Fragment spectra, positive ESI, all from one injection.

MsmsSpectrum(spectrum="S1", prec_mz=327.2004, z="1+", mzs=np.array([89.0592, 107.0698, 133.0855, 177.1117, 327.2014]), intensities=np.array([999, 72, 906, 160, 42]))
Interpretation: Ion formula C14H31O8+; adduct and structure open. Class: Organooxygen compounds. (p = 1.00). RT = 2.8 min.
Peaks: 89.0592 C4H9O2+; 107.0698 C4H11O3+; 133.0855 C6H13O3+; 177.1117 C8H17O4+; 327.2014 precursor

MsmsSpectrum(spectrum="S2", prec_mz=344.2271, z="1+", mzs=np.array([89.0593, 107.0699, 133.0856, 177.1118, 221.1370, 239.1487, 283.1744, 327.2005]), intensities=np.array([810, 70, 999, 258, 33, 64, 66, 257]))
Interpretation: [M+NH4]+ of C14H30O8: heptaethylene glycol, OCCOCCOCCOCCOCCOCCOCCO. Class: Organooxygen compounds. (p = 0.96). RT = 2.8 min.
Ranked candidates for C14H30O8 [M+NH4]+: 0.96 heptaethylene glycol, OCCOCCOCCOCCOCCOCCOCCO; 0.04 not listed
Peaks: 89.0593 C4H9O2+; 107.0699 C4H11O3+; 133.0856 C6H13O3+; 177.1118 C8H17O4+; 239.1487 C10H23O6+; 283.1744 C12H27O7+; 327.2005 C14H31O8+

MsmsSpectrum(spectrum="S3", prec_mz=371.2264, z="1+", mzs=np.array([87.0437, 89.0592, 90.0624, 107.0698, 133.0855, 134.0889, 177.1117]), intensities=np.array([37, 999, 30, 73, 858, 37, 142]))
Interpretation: Ion formula C16H35O9+; adduct and structure open. Class: Organooxygen compounds. (p = 0.99). RT = 3.2 min.
Peaks: 89.0592 C4H9O2+; 107.0698 C4H11O3+; 133.0855 C6H13O3+; 177.1117 C8H17O4+

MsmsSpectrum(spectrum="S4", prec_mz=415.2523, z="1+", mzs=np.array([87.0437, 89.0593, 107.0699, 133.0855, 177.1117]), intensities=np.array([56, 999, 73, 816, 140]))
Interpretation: C18H38O10, [M+H]+: Nonaethylene glycol or an isomer (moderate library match). OCCOCCOCCOCCOCCOCCOCCOCCOCCO. Belongs to Organic oxygen compounds / Organooxygen compounds. RT = 3.5 min.
Peaks: 87.0437 C4H7O2+; 89.0593 C4H9O2+; 107.0699 C4H11O3+; 133.0855 C6H13O3+; 177.1117 C8H17O4+

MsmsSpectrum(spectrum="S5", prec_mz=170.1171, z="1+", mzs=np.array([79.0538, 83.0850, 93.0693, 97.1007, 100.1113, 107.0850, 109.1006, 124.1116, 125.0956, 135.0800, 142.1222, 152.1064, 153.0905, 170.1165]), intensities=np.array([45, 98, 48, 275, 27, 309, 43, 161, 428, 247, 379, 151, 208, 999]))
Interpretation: Ion formula C9H16NO2+; adduct and structure open. (p = 1.00). RT = 3.5 min.
Peaks: 79.0538 C6H7+; 83.0850 C6H11+; 93.0693 C7H9+; 97.1007 C7H13+; 100.1113 C6H14N+; 107.0850 C8H11+; 109.1006 C8H13+; 124.1116 C8H14N+; 125.0956 C8H13O+; 135.0800 C9H11O+; 142.1222 C8H16NO+; 152.1064 C9H14NO+; 153.0905 C9H13O2+; 170.1165 precursor

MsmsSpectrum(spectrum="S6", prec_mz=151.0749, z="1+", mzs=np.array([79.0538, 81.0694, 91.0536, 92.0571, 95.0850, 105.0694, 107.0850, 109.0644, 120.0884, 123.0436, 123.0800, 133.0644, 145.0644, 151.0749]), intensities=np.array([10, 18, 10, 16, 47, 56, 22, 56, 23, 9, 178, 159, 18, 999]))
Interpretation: Ion formula C9H11O2+; adduct and structure open. (p = 1.00). RT = 3.7 min.
Peaks: 79.0538 C6H7+; 81.0694 C6H9+; 91.0536 C7H7+; 95.0850 C7H11+; 105.0694 C8H9+; 107.0850 C8H11+; 109.0644 C7H9O+; 123.0436 C7H7O2+; 123.0800 C8H11O+; 133.0644 C9H9O+; 151.0749 precursor

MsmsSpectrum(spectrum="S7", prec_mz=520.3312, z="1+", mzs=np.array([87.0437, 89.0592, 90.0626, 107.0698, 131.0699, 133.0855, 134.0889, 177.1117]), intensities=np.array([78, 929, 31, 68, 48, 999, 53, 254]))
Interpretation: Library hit: undecaethylene glycol; C22H46O12; [M+NH4]+; OCCOCCOCCOCCOCCOCCOCCOCCOCCOCCOCCO. Class: Organic oxygen compounds / Organooxygen compounds. RT = 3.8 min.
Peaks: 87.0437 C4H7O2+; 89.0592 C4H9O2+; 131.0699 C6H11O3+; 133.0855 C6H13O3+; 177.1117 C8H17O4+

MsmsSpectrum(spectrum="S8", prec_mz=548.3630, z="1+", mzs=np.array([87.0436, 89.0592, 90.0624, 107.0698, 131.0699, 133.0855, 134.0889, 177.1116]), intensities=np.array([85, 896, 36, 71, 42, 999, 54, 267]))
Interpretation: C24H54NO12+; most likely C24H50O12 as [M+NH4]+. No structure assigned. (p = 0.95). RT = 3.8 min.
Ranked candidates for C24H50O12 [M+NH4]+: 0.13 CCOCCOCCOCCOCCOCCOCCOCCOCCOCCOCCOCCO (in silico); 0.87 not listed
Peaks: 87.0436 C4H7O2+; 89.0592 C4H9O2+; 107.0698 C4H11O3+; 131.0699 C6H11O3+; 133.0855 C6H13O3+; 177.1116 C8H17O4+

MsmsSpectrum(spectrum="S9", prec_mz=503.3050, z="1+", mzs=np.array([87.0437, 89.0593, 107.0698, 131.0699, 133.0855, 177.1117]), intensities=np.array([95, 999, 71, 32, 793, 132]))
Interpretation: Neutral formula C22H46O12 ([M+H]+); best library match undecaethylene glycol, SMILES OCCOCCOCCOCCOCCOCCOCCOCCOCCOCCOCCO. A positional isomer or stereoisomer could give the same spectrum. RT = 3.8 min.
Peaks: 87.0437 C4H7O2+; 89.0593 C4H9O2+; 107.0698 C4H11O3+; 131.0699 C6H11O3+; 133.0855 C6H13O3+; 177.1117 C8H17O4+

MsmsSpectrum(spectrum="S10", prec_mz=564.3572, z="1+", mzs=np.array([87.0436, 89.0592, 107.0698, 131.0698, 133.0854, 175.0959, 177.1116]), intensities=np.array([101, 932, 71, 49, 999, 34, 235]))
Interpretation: Level 3: C24H50O13 | [M+NH4]+ | dodecaethylene glycol or isomer | OCCOCCOCCOCCOCCOCCOCCOCCOCCOCCOCCOCCO. Belongs to Organic oxygen compounds > Organooxygen compounds. RT = 4.0 min.
Peaks: 87.0436 C4H7O2+; 89.0592 C4H9O2+; 131.0698 C6H11O3+; 133.0854 C6H13O3+; 175.0959 C8H15O4+; 177.1116 C8H17O4+

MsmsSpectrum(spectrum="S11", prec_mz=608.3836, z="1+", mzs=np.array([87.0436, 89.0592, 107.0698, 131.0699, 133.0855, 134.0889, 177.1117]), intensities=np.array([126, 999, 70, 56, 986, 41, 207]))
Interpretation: Level 3: C26H54O14 | [M+NH4]+ | HO-PEG13-OH or isomer | OCCOCCOCCOCCOCCOCCOCCOCCOCCOCCOCCOCCOCCO. RT = 4.1 min.
Peaks: 87.0436 C4H7O2+; 89.0592 C4H9O2+; 133.0855 C6H13O3+; 177.1117 C8H17O4+

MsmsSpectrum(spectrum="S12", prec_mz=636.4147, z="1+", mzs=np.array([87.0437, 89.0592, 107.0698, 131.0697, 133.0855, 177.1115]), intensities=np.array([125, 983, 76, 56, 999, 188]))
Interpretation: C28H62NO14+; most likely C28H58O14 as [M+NH4]+. No structure assigned. Class: Organooxygen compounds. (p = 0.93). RT = 4.2 min.
Ranked candidates for C28H58O14 [M+NH4]+: 0.19 CCOCCOCCOCCOCCOCCOCCOCCOCCOCCOCCOCCOCCOCCO; 0.13 OCCOCCOCCOCCOCCOCCOCCCCOCCOCCOCCOCCOCCOCCO (in silico); 0.68 not listed
Peaks: 87.0437 C4H7O2+; 89.0592 C4H9O2+; 107.0698 C4H11O3+; 131.0697 C6H11O3+; 133.0855 C6H13O3+; 177.1115 C8H17O4+

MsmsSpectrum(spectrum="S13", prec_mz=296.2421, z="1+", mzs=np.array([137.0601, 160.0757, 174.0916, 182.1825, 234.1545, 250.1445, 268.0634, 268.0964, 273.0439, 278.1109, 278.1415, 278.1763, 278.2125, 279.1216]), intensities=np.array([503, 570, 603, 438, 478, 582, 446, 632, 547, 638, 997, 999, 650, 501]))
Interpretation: Not annotated. RT = 4.2 min

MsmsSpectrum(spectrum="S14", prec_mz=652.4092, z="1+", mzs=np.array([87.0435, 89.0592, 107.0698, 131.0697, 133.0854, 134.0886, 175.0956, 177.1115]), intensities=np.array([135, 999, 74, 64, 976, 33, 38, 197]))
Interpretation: [M+NH4]+ of C28H58O15. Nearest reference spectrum HO-PEG14-OH, OCCOCCOCCOCCOCCOCCOCCOCCOCCOCCOCCOCCOCCOCCO; the fit is partial, so an isomer is as likely. RT = 4.3 min.
Peaks: 87.0435 C4H7O2+; 89.0592 C4H9O2+; 131.0697 C6H11O3+; 133.0854 C6H13O3+; 175.0956 C8H15O4+; 177.1115 C8H17O4+

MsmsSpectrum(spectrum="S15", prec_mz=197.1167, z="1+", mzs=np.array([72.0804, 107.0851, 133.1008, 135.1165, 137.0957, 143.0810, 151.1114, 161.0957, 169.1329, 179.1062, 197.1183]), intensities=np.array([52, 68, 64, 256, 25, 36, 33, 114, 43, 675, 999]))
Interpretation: Putatively Loliolide (C11H16O3, [M+H]+): CC1(C)CC(O)CC2(C)OC(=O)C=C12 Stereochemistry is not determined. Belongs to Organoheterocyclic compounds / Benzofurans. RT = 4.3 min.
Peaks: 107.0851 C8H11+; 133.1008 C10H13+; 135.1165 C10H15+; 137.0957 C9H13O+; 151.1114 C10H15O+; 161.0957 C11H13O+; 179.1062 C11H15O2+; 197.1183 precursor

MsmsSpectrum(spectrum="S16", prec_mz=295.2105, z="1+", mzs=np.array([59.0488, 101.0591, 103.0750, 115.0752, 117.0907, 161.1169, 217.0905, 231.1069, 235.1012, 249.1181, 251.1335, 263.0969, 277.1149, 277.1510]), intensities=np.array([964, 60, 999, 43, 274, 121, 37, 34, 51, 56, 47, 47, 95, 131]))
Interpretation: C14H31O6+; most likely C14H30O6 as [M+H]+. No structure assigned. Class: Organooxygen compounds. (p = 0.99). RT = 4.4 min.
Ranked candidates for C14H30O6 [M+H]+: 0.11 CC(O)COC(C)COC(C)COC(C)COCCO (in silico); 0.89 not listed
Peaks: 59.0488 C3H7O+; 101.0591 C5H9O2+; 103.0750 C5H11O2+; 115.0752 C6H11O2+; 117.0907 C6H13O2+; 161.1169 C8H17O3+

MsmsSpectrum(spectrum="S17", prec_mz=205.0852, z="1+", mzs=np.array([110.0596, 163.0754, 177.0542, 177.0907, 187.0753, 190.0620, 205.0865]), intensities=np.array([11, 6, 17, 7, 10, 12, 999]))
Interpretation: Ion formula C12H13O3+; adduct and structure open. (p = 0.97). RT = 4.5 min.
Ranked candidates: 0.20 2-methyl-2,3,7,8-tetrahydrofuro[3,2-h]chromen-6-one, CC1Cc2ccc3c(c2O1)OCCC3=O as [M+H]+; 0.12 4,5,6-trimethoxy-2,3-dihydro-1H-inden-1-one, COc1cc2c(c(OC)c1OC)CCC2=O as [M+H-H2O]+; 0.06 3-(4-ethoxy-2-methoxyphenyl)prop-2-enoic acid, CCOc1ccc(C=CC(=O)O)c(OC)c1 as [M+H-H2O]+; 0.62 not listed
Peaks: 163.0754 C10H11O2+; 177.0542 C10H9O3+; 177.0907 C11H13O2+; 187.0753 C12H11O2+; 190.0620 C11H10O3+•; 205.0865 precursor

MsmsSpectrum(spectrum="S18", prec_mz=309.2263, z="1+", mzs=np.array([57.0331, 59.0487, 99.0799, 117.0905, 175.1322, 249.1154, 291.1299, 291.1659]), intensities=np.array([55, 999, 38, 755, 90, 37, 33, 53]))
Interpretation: Ion formula C15H33O6+; adduct and structure open. (p = 1.00). RT = 4.9 min.
Peaks: 57.0331 C3H5O+; 59.0487 C3H7O+; 117.0905 C6H13O2+; 175.1322 C9H19O3+

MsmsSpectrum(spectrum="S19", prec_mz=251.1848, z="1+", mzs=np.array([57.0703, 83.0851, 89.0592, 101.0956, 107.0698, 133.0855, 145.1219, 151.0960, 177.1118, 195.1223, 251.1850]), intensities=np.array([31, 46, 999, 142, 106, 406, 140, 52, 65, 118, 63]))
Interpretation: Putatively Tetraethyleneglycol monobutyl ether (C12H26O5, [M+H]+): CCCCOCCOCCOCCOCCO. RT = 5.1 min.
Peaks: 57.0703 C4H9+; 83.0851 C6H11+; 89.0592 C4H9O2+; 101.0956 C6H13O+; 107.0698 C4H11O3+; 133.0855 C6H13O3+; 145.1219 C8H17O2+; 151.0960 C6H15O4+; 177.1118 C8H17O4+; 195.1223 C8H19O5+; 251.1850 precursor

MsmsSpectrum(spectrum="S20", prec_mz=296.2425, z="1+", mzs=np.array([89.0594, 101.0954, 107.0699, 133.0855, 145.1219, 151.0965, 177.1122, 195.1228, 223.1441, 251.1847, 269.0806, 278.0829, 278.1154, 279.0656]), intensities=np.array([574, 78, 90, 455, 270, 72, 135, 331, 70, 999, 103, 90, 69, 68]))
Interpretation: C14H34NO5+; most likely C14H30O5 as [M+NH4]+. No structure assigned. (p = 0.94). RT = 5.1 min.
Ranked candidates for C14H30O5 [M+NH4]+: 0.36 1-[2-[2-[2-(2-ethoxyethoxy)ethoxy]ethoxy]ethoxy]butane, CCCCOCCOCCOCCOCCOCC; 0.64 not listed
Peaks: 89.0594 C4H9O2+; 101.0954 C6H13O+; 107.0699 C4H11O3+; 133.0855 C6H13O3+; 145.1219 C8H17O2+; 151.0965 C6H15O4+; 195.1228 C8H19O5+; 251.1847 C12H27O5+

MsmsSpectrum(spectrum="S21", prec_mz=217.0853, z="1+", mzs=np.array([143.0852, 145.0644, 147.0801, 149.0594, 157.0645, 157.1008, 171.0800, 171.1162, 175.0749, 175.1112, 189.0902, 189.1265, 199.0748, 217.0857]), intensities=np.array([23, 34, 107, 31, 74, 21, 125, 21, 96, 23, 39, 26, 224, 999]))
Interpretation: Ion formula C13H13O3+; adduct and structure open. (p = 1.00). RT = 5.2 min.
Peaks: 143.0852 C11H11+; 145.0644 C10H9O+; 147.0801 C10H11O+; 149.0594 C9H9O2+; 157.0645 C11H9O+; 171.0800 C12H11O+; 175.0749 C11H11O2+; 189.0902 C12H13O2+; 199.0748 C13H11O2+; 217.0857 precursor

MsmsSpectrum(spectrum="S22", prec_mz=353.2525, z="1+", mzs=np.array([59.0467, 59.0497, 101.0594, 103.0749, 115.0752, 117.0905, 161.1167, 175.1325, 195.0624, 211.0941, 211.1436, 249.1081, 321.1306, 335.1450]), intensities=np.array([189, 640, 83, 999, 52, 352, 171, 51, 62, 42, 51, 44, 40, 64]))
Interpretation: C17H37O7+; most likely C17H36O7 as [M+H]+. No structure assigned. Class: Organooxygen compounds. (p = 0.98). RT = 5.2 min.
Ranked candidates for C17H36O7 [M+H]+: 0.09 CC(O)COC(C)COC(C)COC(C)COC(C)COC(C)O; 0.03 CC(O)COC(C)COC(C)COC(C)COC(C)COCCO (in silico); 0.88 not listed
Peaks: 59.0497 C3H7O+; 101.0594 C5H9O2+; 103.0749 C5H11O2+; 115.0752 C6H11O2+; 117.0905 C6H13O2+; 161.1167 C8H17O3+; 175.1325 C9H19O3+

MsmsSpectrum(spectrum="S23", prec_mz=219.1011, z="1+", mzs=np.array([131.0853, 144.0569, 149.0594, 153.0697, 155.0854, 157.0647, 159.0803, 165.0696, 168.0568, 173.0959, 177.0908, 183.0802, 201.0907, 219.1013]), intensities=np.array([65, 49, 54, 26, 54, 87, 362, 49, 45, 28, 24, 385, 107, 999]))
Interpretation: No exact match. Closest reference: 8-hydroxy-3-(4-oxopentyl)-3,4-dihydroisochromen-1-one, CC(=O)CCCC1Cc2cccc(O)c2C(=O)O1 ([M+H-H2O]+ 231.1016), shifted by -12.0000 (-C). Ion formula C13H15O3+. The formula is firmer than the structure. RT = 5.2 min.
Peaks: 131.0853 C10H11+; 144.0569 C10H8O+•; 149.0594 C9H9O2+; 153.0697 C12H9+; 155.0854 C12H11+; 157.0647 C11H9O+; 159.0803 C11H11O+; 165.0696 C13H9+; 173.0959 C12H13O+; 177.0908 C11H13O2+; 183.0802 C13H11O+; 201.0907 C13H13O2+; 219.1013 precursor

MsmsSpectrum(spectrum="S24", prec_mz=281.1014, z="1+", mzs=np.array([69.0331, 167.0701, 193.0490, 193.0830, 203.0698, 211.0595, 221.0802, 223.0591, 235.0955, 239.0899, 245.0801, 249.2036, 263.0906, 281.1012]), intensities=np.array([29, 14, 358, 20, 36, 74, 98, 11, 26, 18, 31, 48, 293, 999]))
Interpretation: C14H17O6+; most likely C14H16O6 as [M+H]+. No structure assigned. (p = 0.81). RT = 5.4 min.
Peaks: 69.0331 C4H5O+; 167.0701 C9H11O3+; 193.0490 C10H9O4+; 203.0698 C12H11O3+; 211.0595 C10H11O5+; 221.0802 C12H13O4+; 235.0955 C13H15O4+; 239.0899 C12H15O5+; 245.0801 C14H13O4+; 263.0906 C14H15O5+; 281.1012 precursor

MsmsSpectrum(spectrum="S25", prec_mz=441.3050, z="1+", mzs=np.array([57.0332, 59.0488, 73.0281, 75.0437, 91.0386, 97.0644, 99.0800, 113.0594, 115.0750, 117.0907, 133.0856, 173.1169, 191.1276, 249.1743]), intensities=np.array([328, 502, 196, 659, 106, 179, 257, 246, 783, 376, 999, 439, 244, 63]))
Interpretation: C21H45O9+; most likely C21H44O9 as [M+H]+. No structure assigned. (p = 0.99). RT = 5.5 min.
Ranked candidates for C21H44O9 [M+H]+: 0.13 CC(O)COC(C)COCC(COCC(C)OCC(C)O)OCC(C)OCC(C)O; 0.12 CC(CO)OCC(C)OCC(C)OCC(C)OCC(C)OCC(C)OCC(O)CO; 0.05 CC(O)COC(CO)COC(C)COC(C)COC(C)COC(C)COC(C)CO (in silico); 0.04 CC(O)COC(C)COC(C)COC(C)COC(C)COC(C)COCC(O)CO; 0.66 not listed
Peaks: 57.0332 C3H5O+; 59.0488 C3H7O+; 73.0281 C3H5O2+; 75.0437 C3H7O2+; 91.0386 C3H7O3+; 97.0644 C6H9O+; 99.0800 C6H11O+; 113.0594 C6H9O2+; 115.0750 C6H11O2+; 117.0907 C6H13O2+; 133.0856 C6H13O3+; 173.1169 C9H17O3+; 191.1276 C9H19O4+

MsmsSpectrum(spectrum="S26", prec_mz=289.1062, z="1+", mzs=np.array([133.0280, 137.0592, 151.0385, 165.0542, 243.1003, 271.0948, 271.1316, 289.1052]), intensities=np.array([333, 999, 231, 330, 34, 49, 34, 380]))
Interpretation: C16H17O5+; most likely C16H16O5 as [M+H]+. No structure assigned. Class: Stilbenes. (p = 0.98). RT = 5.5 min.
Ranked candidates for C16H16O5 [M+H]+: 0.23 1,2-bis(4-hydroxy-3-methoxyphenyl)ethanone, COc1cc(CC(=O)c2ccc(O)c(OC)c2)ccc1O; 0.03 COc1ccc(C(=O)Cc2ccc(O)c(OC)c2)c(O)c1; 0.74 not listed
Peaks: 133.0280 C8H5O2+; 137.0592 C8H9O2+; 151.0385 C8H7O3+; 165.0542 C9H9O3+; 271.0948 C16H15O4+; 289.1052 precursor

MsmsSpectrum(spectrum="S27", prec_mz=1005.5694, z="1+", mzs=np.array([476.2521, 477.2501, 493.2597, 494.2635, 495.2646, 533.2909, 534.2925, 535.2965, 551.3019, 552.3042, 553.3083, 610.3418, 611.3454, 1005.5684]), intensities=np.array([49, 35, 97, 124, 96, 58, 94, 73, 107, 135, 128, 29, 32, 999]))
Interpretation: No confident match or formula. RT = 5.6 min

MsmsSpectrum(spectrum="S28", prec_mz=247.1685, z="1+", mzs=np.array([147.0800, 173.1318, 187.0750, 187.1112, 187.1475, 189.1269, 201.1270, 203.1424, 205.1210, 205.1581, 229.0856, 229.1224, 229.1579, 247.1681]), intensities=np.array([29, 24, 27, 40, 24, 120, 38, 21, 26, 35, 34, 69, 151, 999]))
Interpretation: Ion formula C16H23O2+; adduct and structure open. (p = 1.00). RT = 5.8 min.
Ranked candidates for C16H22O2 [M+H]+: 0.06 CC(=O)C=C(C)C=CC1C(C)=CC(=O)CC1(C)C; 0.05 10-butyl-2-methyltricyclo[6.3.0.01,5]undec-10-ene-3,7-dione, CCCCC1=CC23C(CC(=O)C2C)CC(=O)C3C1; 0.89 not listed
Peaks: 147.0800 C10H11O+; 173.1318 C13H17+; 187.1112 C13H15O+; 187.1475 C14H19+; 189.1269 C13H17O+; 201.1270 C14H17O+; 203.1424 C14H19O+; 205.1210 C13H17O2+; 205.1581 C14H21O+; 229.1579 C16H21O+; 247.1681 precursor

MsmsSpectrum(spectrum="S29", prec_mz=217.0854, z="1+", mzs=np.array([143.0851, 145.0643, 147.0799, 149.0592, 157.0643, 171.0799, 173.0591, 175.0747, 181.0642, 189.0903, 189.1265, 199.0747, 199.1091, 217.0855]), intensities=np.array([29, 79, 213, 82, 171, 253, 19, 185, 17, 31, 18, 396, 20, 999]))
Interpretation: C13H13O3+; most likely C13H12O3 as [M+H]+. No structure assigned. (p = 0.86). RT = 6.3 min.
Peaks: 143.0851 C11H11+; 145.0643 C10H9O+; 147.0799 C10H11O+; 149.0592 C9H9O2+; 157.0643 C11H9O+; 171.0799 C12H11O+; 173.0591 C11H9O2+; 175.0747 C11H11O2+; 181.0642 C13H9O+; 189.0903 C12H13O2+; 199.0747 C13H11O2+; 217.0855 precursor

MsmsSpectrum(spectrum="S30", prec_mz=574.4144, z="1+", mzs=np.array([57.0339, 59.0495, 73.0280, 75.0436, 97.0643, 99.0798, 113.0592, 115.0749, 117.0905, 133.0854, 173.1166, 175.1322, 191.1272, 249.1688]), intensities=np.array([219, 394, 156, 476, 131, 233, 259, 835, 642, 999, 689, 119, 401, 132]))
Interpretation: C27H60NO11+; most likely C27H56O11 as [M+NH4]+. No structure assigned. (p = 0.95). RT = 6.4 min.
Peaks: 57.0339 C3H5O+; 59.0495 C3H7O+; 73.0280 C3H5O2+; 75.0436 C3H7O2+; 97.0643 C6H9O+; 99.0798 C6H11O+; 113.0592 C6H9O2+; 115.0749 C6H11O2+; 117.0905 C6H13O2+; 133.0854 C6H13O3+; 173.1166 C9H17O3+; 175.1322 C9H19O3+; 191.1272 C9H19O4+; 249.1688 C12H25O5+

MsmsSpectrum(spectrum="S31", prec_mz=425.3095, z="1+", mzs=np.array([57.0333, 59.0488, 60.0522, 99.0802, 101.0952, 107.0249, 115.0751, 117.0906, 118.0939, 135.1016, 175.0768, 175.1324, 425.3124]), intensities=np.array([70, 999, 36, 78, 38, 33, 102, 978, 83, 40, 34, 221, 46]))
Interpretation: Tentative: PPG (7) (C21H44O8, [M+H]+), CC(O)COC(C)COC(C)COC(C)COC(C)COC(C)COC(C)CO, or a close isomer. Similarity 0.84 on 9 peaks. RT = 6.4 min.
Peaks: 57.0333 C3H5O+; 59.0488 C3H7O+; 99.0802 C6H11O+; 115.0751 C6H11O2+; 117.0906 C6H13O2+; 175.1324 C9H19O3+; 425.3124 precursor

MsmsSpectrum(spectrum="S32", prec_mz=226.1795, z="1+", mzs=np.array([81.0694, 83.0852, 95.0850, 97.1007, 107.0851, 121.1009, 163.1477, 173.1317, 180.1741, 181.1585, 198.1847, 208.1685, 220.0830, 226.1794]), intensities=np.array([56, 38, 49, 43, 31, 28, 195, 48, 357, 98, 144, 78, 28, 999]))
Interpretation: Ion formula C13H24NO2+; adduct and structure open. (p = 1.00). RT = 6.4 min.
Peaks: 81.0694 C6H9+; 83.0852 C6H11+; 95.0850 C7H11+; 97.1007 C7H13+; 107.0851 C8H11+; 121.1009 C9H13+; 163.1477 C12H19+; 173.1317 C13H17+; 180.1741 C12H22N+; 181.1585 C12H21O+; 198.1847 C12H24NO+; 208.1685 C13H22NO+; 226.1794 precursor

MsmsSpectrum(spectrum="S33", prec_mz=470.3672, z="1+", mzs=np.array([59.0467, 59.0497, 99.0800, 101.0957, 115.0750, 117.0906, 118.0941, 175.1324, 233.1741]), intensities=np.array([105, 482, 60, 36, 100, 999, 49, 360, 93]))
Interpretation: C23H52NO8+; most likely C23H48O8 as [M+NH4]+. No structure assigned. Class: Organooxygen compounds. (p = 0.97). RT = 6.5 min.
Ranked candidates for C23H48O8 [M+NH4]+: 0.24 CCOC(C)COC(C)COC(C)COC(C)COC(C)COC(C)COC(C)CO; 0.22 CCOCC(C)OCC(C)OCC(C)OCC(C)OCC(C)OCC(C)OCC(C)O; 0.54 not listed
Peaks: 59.0497 C3H7O+; 99.0800 C6H11O+; 115.0750 C6H11O2+; 117.0906 C6H13O2+; 175.1324 C9H19O3+; 233.1741 C12H25O4+

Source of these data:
Source given for the study: environmental samples
Acquired on: LTQ Orbitrap Elite
Study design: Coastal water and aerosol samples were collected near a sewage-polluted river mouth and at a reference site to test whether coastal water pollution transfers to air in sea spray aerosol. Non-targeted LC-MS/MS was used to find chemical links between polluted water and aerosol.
Sample metadata: material: sea spray aerosol on filter
Title: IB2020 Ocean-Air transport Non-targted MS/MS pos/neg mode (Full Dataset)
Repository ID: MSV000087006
